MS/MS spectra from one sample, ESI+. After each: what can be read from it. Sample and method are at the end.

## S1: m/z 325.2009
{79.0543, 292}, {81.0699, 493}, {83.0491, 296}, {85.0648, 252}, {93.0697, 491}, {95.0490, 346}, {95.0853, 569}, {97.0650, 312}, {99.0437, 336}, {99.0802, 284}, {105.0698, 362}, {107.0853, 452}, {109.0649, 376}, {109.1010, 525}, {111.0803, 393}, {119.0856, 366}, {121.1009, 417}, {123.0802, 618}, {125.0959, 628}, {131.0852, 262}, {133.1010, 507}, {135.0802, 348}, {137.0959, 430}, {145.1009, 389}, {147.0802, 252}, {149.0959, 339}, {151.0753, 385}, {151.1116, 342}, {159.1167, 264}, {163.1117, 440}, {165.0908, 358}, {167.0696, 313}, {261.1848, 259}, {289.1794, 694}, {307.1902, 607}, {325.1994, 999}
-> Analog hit: FA 18:3;O2 | [M+H-H2O]+ | delta +31.9898 | +O2. Ion formula C18H29O5+. Likely change: two more oxygens. The scaffold is a hypothesis. tR 4.2 min.

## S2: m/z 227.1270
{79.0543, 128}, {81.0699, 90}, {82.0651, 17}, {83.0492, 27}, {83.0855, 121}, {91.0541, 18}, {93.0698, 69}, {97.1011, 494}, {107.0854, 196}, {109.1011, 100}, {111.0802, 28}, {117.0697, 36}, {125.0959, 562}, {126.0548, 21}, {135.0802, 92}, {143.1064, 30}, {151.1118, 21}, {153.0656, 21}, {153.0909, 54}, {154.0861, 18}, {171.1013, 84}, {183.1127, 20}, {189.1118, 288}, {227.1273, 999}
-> Ion formula C12H19O4+; adduct and structure open. May be an in-source fragment. Confidence 1.00. tR 4.1 min.

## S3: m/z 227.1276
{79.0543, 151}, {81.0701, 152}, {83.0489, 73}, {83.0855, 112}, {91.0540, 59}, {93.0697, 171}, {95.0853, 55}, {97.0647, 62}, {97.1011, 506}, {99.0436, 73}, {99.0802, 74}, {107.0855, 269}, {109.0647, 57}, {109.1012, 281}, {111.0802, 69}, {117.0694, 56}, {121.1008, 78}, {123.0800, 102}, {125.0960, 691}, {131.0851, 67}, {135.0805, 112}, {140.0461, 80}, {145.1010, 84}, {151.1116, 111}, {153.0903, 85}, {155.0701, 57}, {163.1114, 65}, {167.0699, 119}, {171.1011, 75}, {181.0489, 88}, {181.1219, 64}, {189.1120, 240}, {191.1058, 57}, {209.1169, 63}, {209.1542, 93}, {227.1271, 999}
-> Ion formula C12H19O4+; adduct and structure open. May be an in-source fragment. Confidence 1.00. tR 4.2 min.

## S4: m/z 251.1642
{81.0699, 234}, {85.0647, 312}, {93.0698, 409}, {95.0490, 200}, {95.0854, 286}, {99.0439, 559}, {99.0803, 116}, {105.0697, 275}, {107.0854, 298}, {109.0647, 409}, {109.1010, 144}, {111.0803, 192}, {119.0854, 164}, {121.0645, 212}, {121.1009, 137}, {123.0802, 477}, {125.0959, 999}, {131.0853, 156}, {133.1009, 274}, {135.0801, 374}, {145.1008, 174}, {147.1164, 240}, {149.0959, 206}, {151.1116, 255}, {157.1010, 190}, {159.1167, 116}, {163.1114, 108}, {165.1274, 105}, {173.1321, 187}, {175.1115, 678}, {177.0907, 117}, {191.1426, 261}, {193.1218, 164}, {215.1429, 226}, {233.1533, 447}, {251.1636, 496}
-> C15H23O3+; most likely C15H22O3 as [M+H]+. No structure assigned. Confidence 0.79. tR 4.2 min.

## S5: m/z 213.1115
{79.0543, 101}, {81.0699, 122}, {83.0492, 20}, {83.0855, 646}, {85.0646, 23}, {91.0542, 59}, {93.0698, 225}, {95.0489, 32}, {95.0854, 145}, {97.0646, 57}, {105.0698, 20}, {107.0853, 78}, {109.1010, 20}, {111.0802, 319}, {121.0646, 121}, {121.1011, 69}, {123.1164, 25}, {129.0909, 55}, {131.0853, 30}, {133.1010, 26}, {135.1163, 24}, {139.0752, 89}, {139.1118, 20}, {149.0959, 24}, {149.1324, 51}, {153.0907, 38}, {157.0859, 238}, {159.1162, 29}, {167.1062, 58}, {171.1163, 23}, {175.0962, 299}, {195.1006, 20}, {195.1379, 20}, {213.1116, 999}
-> Ion formula C11H17O4+; adduct and structure open. Confidence 0.99. tR 4.1 min.

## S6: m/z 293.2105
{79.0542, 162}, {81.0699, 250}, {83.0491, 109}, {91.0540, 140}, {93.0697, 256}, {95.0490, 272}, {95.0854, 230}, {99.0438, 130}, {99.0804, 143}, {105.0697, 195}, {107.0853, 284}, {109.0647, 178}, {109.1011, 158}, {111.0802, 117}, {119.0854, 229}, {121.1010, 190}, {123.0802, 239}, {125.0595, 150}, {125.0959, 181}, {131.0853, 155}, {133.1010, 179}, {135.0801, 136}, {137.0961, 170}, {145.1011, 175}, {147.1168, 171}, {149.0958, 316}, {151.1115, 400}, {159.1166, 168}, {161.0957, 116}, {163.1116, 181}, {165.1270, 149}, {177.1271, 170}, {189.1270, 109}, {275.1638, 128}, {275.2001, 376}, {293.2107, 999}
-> Ion formula C18H29O3+; adduct and structure open. Class: Fatty Acyls. Confidence 1.00. tR 4.1 min.

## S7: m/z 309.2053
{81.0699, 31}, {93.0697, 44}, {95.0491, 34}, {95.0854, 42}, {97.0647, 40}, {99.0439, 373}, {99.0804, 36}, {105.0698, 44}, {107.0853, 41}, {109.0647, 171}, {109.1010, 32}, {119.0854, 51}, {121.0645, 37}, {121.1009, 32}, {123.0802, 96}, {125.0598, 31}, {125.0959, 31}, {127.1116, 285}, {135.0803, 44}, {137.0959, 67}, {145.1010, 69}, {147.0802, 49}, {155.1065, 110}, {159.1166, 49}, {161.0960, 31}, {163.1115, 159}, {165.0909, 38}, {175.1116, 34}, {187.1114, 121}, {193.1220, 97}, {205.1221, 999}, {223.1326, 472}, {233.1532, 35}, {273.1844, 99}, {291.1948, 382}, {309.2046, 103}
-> Ion formula C18H29O4+; adduct and structure open. Confidence 0.99. tR 4.0 min.

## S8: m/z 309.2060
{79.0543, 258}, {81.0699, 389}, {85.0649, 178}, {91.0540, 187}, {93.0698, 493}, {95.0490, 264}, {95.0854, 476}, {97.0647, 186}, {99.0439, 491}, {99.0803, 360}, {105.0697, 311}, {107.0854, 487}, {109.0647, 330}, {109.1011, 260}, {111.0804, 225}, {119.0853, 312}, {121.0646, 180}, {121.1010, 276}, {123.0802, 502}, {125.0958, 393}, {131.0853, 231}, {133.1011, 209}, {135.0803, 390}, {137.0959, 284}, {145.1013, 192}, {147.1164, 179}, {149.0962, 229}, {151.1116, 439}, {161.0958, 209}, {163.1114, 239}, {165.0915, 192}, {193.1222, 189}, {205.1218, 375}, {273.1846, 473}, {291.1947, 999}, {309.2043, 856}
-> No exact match. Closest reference: FA 18:3;O2 ([M+H-H2O]+ 293.2111), shifted by +15.9949 (+O). Ion formula C18H29O4+. The scaffold is a hypothesis. tR 4.2 min.

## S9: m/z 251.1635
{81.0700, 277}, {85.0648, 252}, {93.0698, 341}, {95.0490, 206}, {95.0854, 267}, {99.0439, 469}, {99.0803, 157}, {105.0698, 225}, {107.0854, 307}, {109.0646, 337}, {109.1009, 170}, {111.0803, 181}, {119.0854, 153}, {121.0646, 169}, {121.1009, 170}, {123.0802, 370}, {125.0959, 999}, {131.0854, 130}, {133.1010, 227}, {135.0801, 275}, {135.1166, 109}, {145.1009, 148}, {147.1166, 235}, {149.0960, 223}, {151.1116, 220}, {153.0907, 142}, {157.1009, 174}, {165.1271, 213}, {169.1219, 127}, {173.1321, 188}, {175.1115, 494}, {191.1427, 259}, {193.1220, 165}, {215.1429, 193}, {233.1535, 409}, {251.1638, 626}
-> C15H23O3+; most likely C15H22O3 as [M+H]+. No structure assigned. Confidence 0.79. tR 4.1 min.

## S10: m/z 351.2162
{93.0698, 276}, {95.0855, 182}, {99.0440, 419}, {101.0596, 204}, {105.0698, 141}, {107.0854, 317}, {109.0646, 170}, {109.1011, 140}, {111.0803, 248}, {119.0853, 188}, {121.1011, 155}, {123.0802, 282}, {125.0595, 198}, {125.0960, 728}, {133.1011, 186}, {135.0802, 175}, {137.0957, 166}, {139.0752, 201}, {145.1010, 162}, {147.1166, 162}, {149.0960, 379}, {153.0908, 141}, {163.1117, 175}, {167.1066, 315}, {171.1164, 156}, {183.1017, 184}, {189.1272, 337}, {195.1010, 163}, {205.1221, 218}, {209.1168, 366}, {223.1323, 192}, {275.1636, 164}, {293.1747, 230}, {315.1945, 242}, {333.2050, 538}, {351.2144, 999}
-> Ion formula C20H31O5+; adduct and structure open. Confidence 1.00. tR 4.1 min.

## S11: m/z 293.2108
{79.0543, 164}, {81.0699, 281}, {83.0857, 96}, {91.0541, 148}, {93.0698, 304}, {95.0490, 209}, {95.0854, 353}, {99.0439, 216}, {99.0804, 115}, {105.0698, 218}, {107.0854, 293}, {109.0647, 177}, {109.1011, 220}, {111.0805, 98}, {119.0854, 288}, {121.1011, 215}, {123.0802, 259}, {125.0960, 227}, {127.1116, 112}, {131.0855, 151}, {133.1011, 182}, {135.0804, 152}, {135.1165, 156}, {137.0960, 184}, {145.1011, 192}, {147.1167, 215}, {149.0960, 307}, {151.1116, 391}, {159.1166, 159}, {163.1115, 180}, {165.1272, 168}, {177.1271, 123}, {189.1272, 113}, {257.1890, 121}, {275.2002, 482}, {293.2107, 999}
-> Ion formula C18H29O3+; adduct and structure open. Confidence 0.99. tR 4.2 min.

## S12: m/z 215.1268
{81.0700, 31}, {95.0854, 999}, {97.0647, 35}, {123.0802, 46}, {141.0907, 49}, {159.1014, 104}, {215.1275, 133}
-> Ion formula C11H19O4+; adduct and structure open. May be an in-source fragment. Confidence 1.00. tR 4.0 min.

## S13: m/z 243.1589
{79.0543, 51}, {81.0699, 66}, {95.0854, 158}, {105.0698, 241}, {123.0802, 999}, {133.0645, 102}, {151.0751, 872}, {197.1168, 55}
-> C13H23O4+; most likely C13H22O4 as [M+H]+. No structure assigned. Confidence 0.92. tR 4.1 min.

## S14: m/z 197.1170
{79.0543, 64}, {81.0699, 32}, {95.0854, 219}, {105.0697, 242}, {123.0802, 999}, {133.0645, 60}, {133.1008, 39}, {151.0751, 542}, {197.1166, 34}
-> Ion formula C11H17O3+; adduct and structure open. Confidence 1.00. tR 4.1 min.

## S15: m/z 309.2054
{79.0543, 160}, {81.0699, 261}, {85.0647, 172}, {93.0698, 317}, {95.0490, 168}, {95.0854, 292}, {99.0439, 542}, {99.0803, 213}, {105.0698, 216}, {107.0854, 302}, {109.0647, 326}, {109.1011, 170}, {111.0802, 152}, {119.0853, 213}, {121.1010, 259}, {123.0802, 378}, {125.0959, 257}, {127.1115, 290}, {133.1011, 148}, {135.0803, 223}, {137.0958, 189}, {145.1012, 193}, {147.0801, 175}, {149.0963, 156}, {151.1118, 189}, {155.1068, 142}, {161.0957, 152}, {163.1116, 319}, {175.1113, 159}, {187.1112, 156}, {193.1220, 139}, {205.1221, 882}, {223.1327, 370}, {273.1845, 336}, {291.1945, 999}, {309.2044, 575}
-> Ion formula C18H29O4+; adduct and structure open. Confidence 0.99. tR 4.1 min.

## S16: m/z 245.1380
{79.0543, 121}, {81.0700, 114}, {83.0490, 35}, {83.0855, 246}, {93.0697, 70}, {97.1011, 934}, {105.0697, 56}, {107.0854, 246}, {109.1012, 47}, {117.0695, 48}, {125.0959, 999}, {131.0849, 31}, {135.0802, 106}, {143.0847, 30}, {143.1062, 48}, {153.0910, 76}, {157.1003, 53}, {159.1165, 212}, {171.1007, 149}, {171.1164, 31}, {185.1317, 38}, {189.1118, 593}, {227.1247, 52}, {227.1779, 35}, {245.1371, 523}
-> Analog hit: Diethyl 2-methyl-3-oxosuccinate | CCOC(=O)C(=O)C(C)C(=O)OCC | [M+H]+ | delta +42.0470 | +C3H6. Formula C12H20O5, [M+H]+. Treat the relationship as a lead only. tR 4.0 min.

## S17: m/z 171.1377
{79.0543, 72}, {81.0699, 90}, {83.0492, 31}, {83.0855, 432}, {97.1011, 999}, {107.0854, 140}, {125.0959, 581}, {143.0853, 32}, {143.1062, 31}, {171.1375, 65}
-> Ion formula C10H19O2+; adduct and structure open. Confidence 1.00. tR 4.0 min.

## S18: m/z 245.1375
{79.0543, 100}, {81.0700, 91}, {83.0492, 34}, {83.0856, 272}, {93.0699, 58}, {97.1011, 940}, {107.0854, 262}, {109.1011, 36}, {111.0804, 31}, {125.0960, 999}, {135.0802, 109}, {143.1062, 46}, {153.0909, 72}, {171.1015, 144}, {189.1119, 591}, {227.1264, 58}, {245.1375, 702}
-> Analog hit: Diethyl 2-methyl-3-oxosuccinate | CCOC(=O)C(=O)C(C)C(=O)OCC | [M+H]+ | delta +42.0470 | +C3H6. Ion C12H21O5+, neutral C12H20O5. The formula is firmer than the structure. tR 4.2 min.

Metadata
Study organism: Homo sapiens
MS platform: Q Exactive
Study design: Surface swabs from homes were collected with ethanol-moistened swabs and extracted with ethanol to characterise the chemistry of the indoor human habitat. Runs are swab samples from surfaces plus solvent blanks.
Setting: house
Extract: ethanol
Material: surface swab
Data set: Homechem LCMS data
MassIVE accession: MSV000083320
